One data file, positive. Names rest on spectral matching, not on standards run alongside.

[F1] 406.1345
high (30-100%): 69.034 [C4H5O+] / 85.029 [C4H5O2+] / 97.029 [C5H5O2+] / 109.029 [C6H5O2+] / 123.044 [C7H7O2+] / 127.039 [C6H7O3+] / 141.055 [C7H9O3+] / 145.050 [C6H9O4+]
mid (5-30%): 53.039 [C4H5+] / 55.019 [C3H3O+] / 57.034 [C3H5O+] / 61.029 [C2H5O2+] / 70.066 / 73.029 [C3H5O2+] / 81.034 [C5H5O+] / 87.008 [C3H3O3+] / 99.044 [C5H7O2+] / 105.019 [C3H5O4+] / 129.018 [C5H5O4+] / 133.028 [C8H5O2+] / 147.044 [C9H7O2+] / 155.016 / 159.029 [C6H7O5+] / 163.038 [C9H7O3+] / 165.055 [C9H9O3+] / 189.040 [C7H9O6+] / 207.065 [C11H11O4+] / 231.047 / 244.108 / 249.077
low (0-5%): 68.998 [C3HO2+] / 71.050 [C4H7O+] / 126.055 / 161.061 [C10H9O2+] / 213.040 / 231.069
ID: C16H24NO11+; most likely C16H20O11 as [M+NH4]+. No structure assigned. Likely class: Organooxygen compounds. Energy setting: 27.5.
Ranked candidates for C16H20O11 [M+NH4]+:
- 0.13 COc1cc(OC2OC(COC(=O)CC(=O)O)C(O)C(O)C2O)ccc1O (in silico)
- 0.87 none of these

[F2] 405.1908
high (30-100%): 167.070 [C9H11O3+] / 251.128 [C14H19O4+ (piece *C1OC(c2cc(OC)c(O)c(OC)c2)C(C)C1C)]
mid (5-30%): 79.055 / 95.050 [C6H7O+] / 107.050 [C7H7O+] / 123.044 [C7H7O2+] / 145.101 [C11H13+] / 163.076 [C10H11O2+] / 173.096 [C12H13O+] / 181.050 [C9H9O4+] / 181.086 [C10H13O3+] / 183.065 [C9H11O4+] / 191.107 [C12H15O2+] / 195.102 [C11H15O3+] / 201.091 [C13H13O2+] / 219.102 [C13H15O3+] / 233.118 [C14H17O3+]
low (0-5%): 56.966 / 69.071 [C5H9+] / 91.055 / 103.055 / 105.070 [C8H9+] / 115.054 / 121.065 [C8H9O+] / 125.059 / 135.081 [C9H11O+] / 137.060 [C8H9O2+] / 140.047 / 143.086 / 151.039 / 155.070 [C8H11O3+ (piece *c1cc(OC)c(O)c(OC)c1)] / 158.072 / 168.074 / 189.091 [C12H13O2+] / 211.096 [C11H15O4+] / 223.133 [C13H19O3+]
ID: C22H28O7, seen as [M+H]+. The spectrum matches Fragransin B2, COc1cc(C2OC(c3cc(OC)c(O)c(OC)c3)C(C)C2C)cc(OC)c1O (MSI level 2). Class: Furanoid lignans. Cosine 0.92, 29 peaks. Energy setting: 27.5.

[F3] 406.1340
high (30-100%): 85.029 [C4H5O2+] / 109.029 [C6H5O2+] / 127.039 [C6H7O3+] / 141.055 [C7H9O3+]
mid (5-30%): 55.019 [C3H3O+] / 57.034 [C3H5O+] / 69.034 [C4H5O+] / 70.066 / 73.029 [C3H5O2+] / 81.034 [C5H5O+] / 87.008 [C3H3O3+] / 97.029 [C5H5O2+] / 99.044 [C5H7O2+] / 105.019 [C3H5O4+] / 129.019 [C5H5O4+] / 145.049 [C6H9O4+] / 147.029 [C5H7O5+] / 147.044 [C9H7O2+] / 159.029 [C6H7O5+] / 207.065 [C11H11O4+] / 231.047 / 249.078
low (0-5%): 53.039 [C4H5+] / 58.066 / 61.029 [C2H5O2+] / 68.998 / 71.050 [C4H7O+] / 72.081 / 79.055 / 91.055 / 93.070 / 95.050 / 137.060 [C8H9O2+] / 163.039 [C9H7O3+] / 189.039 / 213.039
ID: C16H24NO11+; most likely C16H20O11 as [M+NH4]+. No structure assigned. Likely class: Organooxygen compounds. Energy setting: 27.5.
Ranked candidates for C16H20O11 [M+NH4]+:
- 0.13 COc1cc(OC2OC(COC(=O)CC(=O)O)C(O)C(O)C2O)ccc1O (in silico)
- 0.87 none of these

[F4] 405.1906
high (30-100%): 105.070 [C8H9+] / 133.065 [C9H9O+] / 193.086 [C11H13O3+] / 211.096 [C11H15O4+]
mid (5-30%): 79.055 [C6H7+] / 91.055 [C7H7+] / 95.050 [C6H7O+] / 103.055 [C8H7+] / 107.049 [C7H7O+] / 118.042 [C8H6O+•] / 119.049 [C8H7O+] / 121.065 [C8H9O+] / 135.044 [C8H7O2+] / 135.080 [C9H11O+] / 137.060 [C8H9O2+] / 147.045 [C9H7O2+] / 149.060 [C9H9O2+] / 150.067 [C9H10O2+•] / 151.076 [C9H11O2+] / 161.059 [C10H9O2+] / 165.091 [C10H13O2+] / 167.070 [C9H11O3+] / 177.055 [C10H9O3+] / 179.071 [C10H11O3+] / 181.049 [C9H9O4+] / 194.093 [C11H14O3+•] / 233.081 [C13H13O4+]
low (0-5%): 55.019 [C3H3O+] / 85.029 [C4H5O2+] / 93.071 [C7H9+] / 97.065 [C6H9O+] / 111.044 [C6H7O2+] / 115.055 [C9H7+] / 124.052 / 131.049 [C9H7O+] / 151.039 [C8H7O3+]
ID: C22H29O7+; most likely C22H28O7 as [M+H]+. No structure assigned. Energy setting: 27.5.
Ranked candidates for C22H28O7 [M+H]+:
- 0.13 C=CCc1cc(OC)c(OC(C)C(O)c2cc(OC)c(O)c(OC)c2)c(OC)c1
- 0.87 none of these

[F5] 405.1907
high (30-100%): 137.060 [C8H9O2+] / 167.070 [C9H11O3+] / 181.049 [C9H9O4+] / 193.086 [C11H13O3+] / 211.096 [C11H15O4+] / 233.081 [C13H13O4+]
mid (5-30%): 79.055 [C6H7+] / 91.055 [C7H7+] / 103.055 [C8H7+] / 105.070 [C8H9+] / 107.050 [C7H7O+] / 115.054 [C9H7+] / 118.042 / 119.049 [C8H7O+] / 121.065 [C8H9O+] / 131.049 [C9H7O+] / 133.065 [C9H9O+] / 149.060 [C9H9O2+] / 150.068 [C9H10O2+•] / 151.039 [C8H7O3+] / 151.075 [C9H11O2+] / 161.060 [C10H9O2+] / 165.091 [C10H13O2+] / 177.055 [C10H9O3+] / 179.070 [C10H11O3+] / 189.091 [C12H13O2+] / 194.093 [C11H14O3+•] / 203.070 [C12H11O3+] / 221.081 [C12H13O4+] / 263.092 [C14H15O5+] / 357.133 [C20H21O6+ loss of C2H8O] / 387.144
low (0-5%): 95.050 [C6H7O+] / 97.065 [C6H9O+] / 129.070 [C10H9+] / 157.065 [C11H9O+]
ID: C22H29O7+; most likely C22H28O7 as [M+H]+. No structure assigned. Energy setting: 27.5.
Ranked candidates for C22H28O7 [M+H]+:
- 0.13 C=CCc1cc(OC)c(OC(C)C(O)c2cc(OC)c(O)c(OC)c2)c(OC)c1
- 0.87 none of these

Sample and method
Organism listed for the study: Liriodendron chinense
Instrument: Q Exactive
Study: Reference metabolome of Liriodendron chinense, several tissues, redundant spectra removed
